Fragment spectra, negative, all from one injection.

{"title": 1, "pepmass": 437.1974, "z": "1-", "mz": [179.164, 325.074, 337.108, 338.119, 353.105, 354.965, 368.129, 379.121, 394.145, 406.182, 407.191], "ab": [13.9, 44.3, 100.0, 28.8, 54.0, 14.8, 33.9, 42.7, 19.6, 22.4, 24.9], "annotation": ["", "C18H13O6-", "C20H17O5-", "", "C20H17O6- (loss of C6H12)", "", "C21H20O6-•", "C22H19O6- (loss of C4H10)", "C23H22O6-•", "C25H26O5-•", ""]}
Result: C26H29O6-; most likely C26H30O6 as [M-H]-. No structure assigned. Confidence 0.95. Retention time: 5.1 min. Energy setting: 30.
Candidates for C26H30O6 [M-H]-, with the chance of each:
COC1Oc2ccc(CC=C(C)C)c(O)c2C(=O)c2c(O)cc(C)c(OCC=C(C)C)c21, p=0.21
not listed, p=0.79

{"title": 2, "pepmass": 239.1293, "z": "1-", "mz": [116.929, 154.064, 167.145, 194.906, 195.139, 195.160], "ab": [15.4, 34.2, 8.1, 20.9, 100.0, 10.8], "annotation": ["", "C8H10O3-•", "C11H19O- (loss of C2O3)", "", "C12H19O2- (loss of CO2)", ""]}
Result: C13H19O4-; most likely C13H20O4 as [M-H]-. No structure assigned. Confidence 0.94. Retention time: 5.1 min. Energy setting: 30.
Candidates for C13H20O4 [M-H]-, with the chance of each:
CC(C)CC(=O)C1=C(O)C(CC(C)C)OC1=O, p=0.07
CC(C)(C)C(=O)C1(O)OC(=O)C=C1C(C)(C)C (in silico), p=0.07
not listed, p=0.86

{"title": 3, "pepmass": 277.1813, "z": "1-", "mz": [74.090, 233.192, 246.892, 277.182], "ab": [9.1, 25.1, 8.8, 100.0], "annotation": ["", "C16H25O- (loss of CO2)", "", "precursor"]}
Result: Ion formula C17H25O3-; adduct and structure open. Confidence 0.93. Retention time: 5.3 min. Energy setting: 30.

{"title": 4, "pepmass": 223.1342, "z": "1-", "mz": [115.130, 166.064, 195.139, 223.135], "ab": [6.3, 51.3, 68.3, 100.0], "annotation": ["", "C9H10O3-•", "C12H19O2- (loss of CO)", "precursor"]}
Result: C13H19O3-; most likely C13H20O3 as [M-H]-. No structure assigned. Confidence 0.99. Retention time: 5.6 min. Energy setting: 30.

{"title": 5, "pepmass": 165.0196, "z": "1-", "mz": [65.095, 77.036, 121.030, 125.047, 165.020], "ab": [9.9, 10.0, 100.0, 9.1, 12.7], "annotation": ["", "", "C7H5O2- (loss of CO2)", "", "precursor"]}
Result: C8H5O4-; most likely C8H6O4 as [M-H]-. No structure assigned. Confidence 0.98. Retention time: 5.6 min. Energy setting: 30.
Candidates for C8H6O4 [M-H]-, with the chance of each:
Terephthalic acid, O=C(O)c1ccc(C(=O)O)cc1, p=0.41
not listed, p=0.59

{"title": 6, "pepmass": 421.2268, "z": "1-", "mz": [80.965, 337.112, 374.245, 406.180, 421.227], "ab": [100.0, 2.9, 3.9, 2.0, 17.4], "annotation": ["HO3S-", "", "", "", "precursor"]}
Result: C20H37O7S-; most likely C20H38O7S as [M-H]-. No structure assigned. Confidence 0.99. Retention time: 5.8 min. Energy setting: 30.
Candidates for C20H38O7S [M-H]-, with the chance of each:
Docusate, CCCCC(CC)COC(=O)CC(C(=O)OCC(CC)CCCC)S(=O)(=O)O, p=0.30
1,4-dioctoxy-1,4-dioxobutane-2-sulfonic acid, CCCCCCCCOC(=O)CC(C(=O)OCCCCCCCC)S(=O)(=O)O, p=0.11
CC(COC(=O)CC(C(=O)OCC(C)CC(C)(C)C)S(=O)(=O)O)CC(C)(C)C, p=0.08
2,3-bis(2-ethylhexyl)-2-sulfobutanedioic acid, CCCCC(CC)CC(C(=O)O)C(CC(CC)CCCC)(C(=O)O)S(=O)(=O)O, p=0.07
1,4-di(octan-4-yloxy)-1,4-dioxobutane-2-sulfonic acid, CCCCC(CCC)OC(=O)CC(C(=O)OC(CCC)CCCC)S(=O)(=O)O, p=0.05
not listed, p=0.39

{"title": 7, "pepmass": 293.1762, "z": "1-", "mz": [51.028, 71.014, 194.996, 220.147, 221.155, 235.082, 236.107, 275.152, 276.152], "ab": [7.2, 9.7, 7.5, 35.1, 100.0, 41.6, 71.2, 94.9, 11.3], "annotation": ["", "C3H3O2-", "", "C14H20O2-•", "C14H21O2- (loss of C3H4O2)", "", "C13H16O4-•", "", ""]}
Result: C17H25O4-; most likely C17H26O4 as [M-H]-. No structure assigned. Confidence 0.96. Retention time: 6.0 min. Energy setting: 30.
Candidates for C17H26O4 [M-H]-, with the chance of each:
6-Gingerol, CCCCCC(O)CC(=O)CCc1ccc(O)c(OC)c1, p=0.13
not listed, p=0.87

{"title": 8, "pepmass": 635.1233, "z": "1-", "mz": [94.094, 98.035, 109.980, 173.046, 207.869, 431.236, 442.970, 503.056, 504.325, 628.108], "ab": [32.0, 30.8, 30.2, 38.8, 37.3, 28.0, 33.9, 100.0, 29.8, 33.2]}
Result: Not annotated. Retention time: 6.2 min. Energy setting: 30.

{"title": 9, "pepmass": 269.2127, "z": "1-", "mz": [111.095, 157.065, 199.135, 251.203, 269.213], "ab": [2.2, 2.2, 2.5, 5.0, 100.0], "annotation": ["", "", "C11H19O3- (loss of C5H10)", "C16H27O2- (loss of H2O)", "precursor"]}
Result: Ion formula C16H29O3-; adduct and structure open. Confidence 0.97. Retention time: 6.2 min. Energy setting: 30.
Candidates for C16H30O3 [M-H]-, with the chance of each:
10-keto palmitic acid, CCCCCCC(=O)CCCCCCCCC(=O)O, p=0.17
11-Oxohexadecanoic acid, CCCCCC(=O)CCCCCCCCCC(=O)O, p=0.06
9-Oxohexadecanoic acid, CCCCCCCC(=O)CCCCCCCC(=O)O, p=0.04
not listed, p=0.73

{"title": 10, "pepmass": 353.2126, "z": "1-", "mz": [163.113, 177.092, 353.213], "ab": [9.1, 14.2, 100.0], "annotation": ["C11H15O-", "C11H13O2-", "precursor"]}
Result: C23H29O3-; most likely C23H30O3 as [M-H]-. No structure assigned. Confidence 1.00. Retention time: 6.6 min. Energy setting: 30.
Candidates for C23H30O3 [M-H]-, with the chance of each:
Cc1cc(Cc2cc(C)cc(C(C)(C)C=O)c2O)c(O)c(C(C)(C)C)c1 (in silico), p=0.10
Cc1cc(C(C)(C)C)cc(Cc2cc(C(C)(C)C)cc(C=O)c2O)c1O, p=0.09
Cc1cc(Cc2cc(C=O)cc(C(C)(C)C)c2O)c(O)c(C(C)(C)C)c1 (in silico), p=0.04
bis(3-tert-butyl-2-hydroxy-5-methylphenyl)methanone, Cc1cc(C(=O)c2cc(C)cc(C(C)(C)C)c2O)c(O)c(C(C)(C)C)c1, p=0.03
not listed, p=0.74

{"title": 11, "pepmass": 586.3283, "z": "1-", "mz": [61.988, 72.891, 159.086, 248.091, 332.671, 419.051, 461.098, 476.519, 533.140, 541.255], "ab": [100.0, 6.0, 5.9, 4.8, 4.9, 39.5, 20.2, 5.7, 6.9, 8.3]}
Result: Not annotated. Retention time: 6.6 min. Energy setting: 30.

{"title": 12, "pepmass": 269.2126, "z": "1-", "mz": [71.051, 83.051, 109.890, 209.975, 225.223, 231.194, 251.202, 269.213], "ab": [6.6, 3.4, 3.6, 3.5, 64.9, 3.7, 12.5, 100.0], "annotation": ["C4H7O-", "C5H7O-", "", "", "C15H29O- (loss of CO2)", "", "C16H27O2- (loss of H2O)", "precursor"]}
Result: Ion formula C16H29O3-; adduct and structure open. Confidence 1.00. Retention time: 6.7 min. Energy setting: 30.

{"title": 13, "pepmass": 830.5935, "z": "1-", "mz": [168.043, 224.070, 279.234, 280.237, 281.249, 282.253, 283.265, 284.268, 508.342, 770.582, 771.641], "ab": [9.3, 2.8, 100.0, 7.3, 35.2, 3.0, 35.8, 2.7, 4.6, 3.6, 26.5], "annotation": ["C4H11NO4P-", "", "C18H31O2-", "", "C18H33O2-", "", "C18H35O2-", "", "C25H51NO7P-", "", ""]}
Result: C45H85NO10P-; most likely C44H84NO8P as [M+HCOO]-. No structure assigned. Confidence 0.98. Retention time: 6.8 min. Energy setting: 30.

{"title": 14, "pepmass": 311.2023, "z": "1-", "mz": [68.101, 80.044, 115.895, 149.098, 220.966, 241.759, 311.203], "ab": [1.4, 1.2, 1.2, 38.4, 1.0, 1.1, 100.0], "annotation": ["", "", "", "C10H13O-", "", "", "precursor"]}
Result: C21H27O2-; most likely C21H28O2 as [M-H]-. No structure assigned. Confidence 0.94. Retention time: 6.8 min. Energy setting: 30.

{"title": 15, "pepmass": 832.6092, "z": "1-", "mz": [168.043, 224.070, 279.234, 280.237, 281.249, 282.253, 283.265, 284.268, 309.281, 508.342, 771.640, 772.643], "ab": [11.9, 2.5, 9.0, 6.6, 100.0, 8.1, 36.9, 4.2, 2.4, 4.7, 20.4, 16.7], "annotation": ["C4H11NO4P-", "", "C18H31O2-", "", "C18H33O2-", "", "C18H35O2-", "", "", "C25H51NO7P-", "", ""]}
Result: Lipid PC 36:1 (C44H86NO8P, [M+HCOO]-); chains and positions are not fixed. Confidence 0.98. Retention time: 6.9 min. Energy setting: 30.

{"title": 16, "pepmass": 773.5352, "z": "1-", "mz": [116.929, 152.996, 196.895, 267.233, 281.249, 282.252, 283.264, 309.281, 509.288, 640.998], "ab": [2.9, 5.5, 2.5, 2.2, 100.0, 8.9, 4.3, 2.4, 2.4, 3.7], "annotation": ["", "C3H6O5P-", "", "", "C18H33O2-", "", "C18H35O2-", "", "", ""]}
Result: Lipid: PG 18:1_18:1 (C42H79O10P, [M-H]-). Retention time: 6.9 min. Energy setting: 30.

{"title": 17, "pepmass": 293.1763, "z": "1-", "mz": [71.014, 146.098, 220.147, 221.155, 236.106, 236.135, 237.112, 293.178], "ab": [6.4, 4.2, 36.9, 87.7, 100.0, 5.3, 6.3, 17.6], "annotation": ["C3H3O2-", "", "C14H20O2-•", "C14H21O2- (loss of C3H4O2)", "C13H16O4-•", "", "", "precursor"]}
Result: C17H25O4-; most likely C17H26O4 as [M-H]-. No structure assigned. Confidence 0.99. Retention time: 6.9 min. Energy setting: 30.
Candidates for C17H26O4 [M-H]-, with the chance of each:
CC(C)(C)C1=CC(O)(CCC(=O)O)C=C(C(C)(C)C)C1=O, p=0.37
CCOC(=O)C1=CC(O)(C(C)(C)C)C(=O)C(C(C)(C)C)=C1, p=0.04
(3,5-ditert-butyl-4-hydroxyphenyl) 3-hydroxypropanoate, CC(C)(C)c1cc(OC(=O)CCO)cc(C(C)(C)C)c1O, p=0.04
not listed, p=0.55

{"title": 18, "pepmass": 383.3534, "z": "1-", "mz": [59.014, 337.348, 338.352, 365.344, 383.354], "ab": [1.2, 22.3, 1.9, 0.5, 100.0], "annotation": ["C2H3O2-", "C23H45O- (loss of CH2O2)", "", "", "precursor"]}
Result: Ion formula C24H47O3-; adduct and structure open. Confidence 1.00. Retention time: 6.9 min. Energy setting: 30.

{"title": 19, "pepmass": 671.4670, "z": "1-", "mz": [78.959, 96.970, 152.996, 253.218, 255.233, 256.237, 279.233, 280.237, 281.249, 339.328, 391.226, 409.236], "ab": [19.2, 3.0, 49.9, 4.0, 100.0, 7.9, 42.0, 3.2, 2.4, 2.9, 9.5, 7.7], "annotation": ["O3P-", "", "C3H6O5P-", "", "C16H31O2-", "", "C18H31O2-", "", "", "", "C19H36O6P-", "C19H38O7P-"]}
Result: phosphatidic acid; PA 16:0_18:2; C37H69O8P; [M-H]-. Retention time: 6.9 min. Energy setting: 30.

{"title": 20, "pepmass": 755.5604, "z": "1-", "mz": [89.025, 96.970, 101.025, 116.929, 152.996, 279.233, 280.237, 281.249, 339.327, 340.330, 423.421, 475.320, 493.331, 585.299], "ab": [2.0, 3.1, 2.3, 5.3, 40.8, 40.2, 3.8, 3.4, 100.0, 10.1, 11.5, 8.3, 7.1, 2.3], "annotation": ["", "", "", "", "C3H6O5P-", "C18H31O2-", "", "", "C22H43O2-", "", "C28H55O2-", "C25H48O6P-", "C25H50O7P-", ""]}
Result: Level 3: PA 18:2_22:0 | C43H81O8P | [M-H]-. Double-bond positions are not determined. Retention time: 6.9 min. Energy setting: 30.

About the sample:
Mass spectrometer: Thermo Orbitrap Exploris 120
Study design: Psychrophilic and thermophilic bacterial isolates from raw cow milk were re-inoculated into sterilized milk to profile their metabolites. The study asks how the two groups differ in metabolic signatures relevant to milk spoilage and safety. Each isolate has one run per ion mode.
Preparation in this study: Milk culture extracted with methanol and methyl tert-butyl ether, filtered 0.22 um; reversed-phase UHPLC (HSS T3) on Orbitrap, full scan m/z 70-1050, positive and negative ESI; Compound Discoverer.
Group: psychrophile
Material: sterilized milk culture
Treatment: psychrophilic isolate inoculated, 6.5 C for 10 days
Method: negative ion mode
Strain: isolate B61
Dataset: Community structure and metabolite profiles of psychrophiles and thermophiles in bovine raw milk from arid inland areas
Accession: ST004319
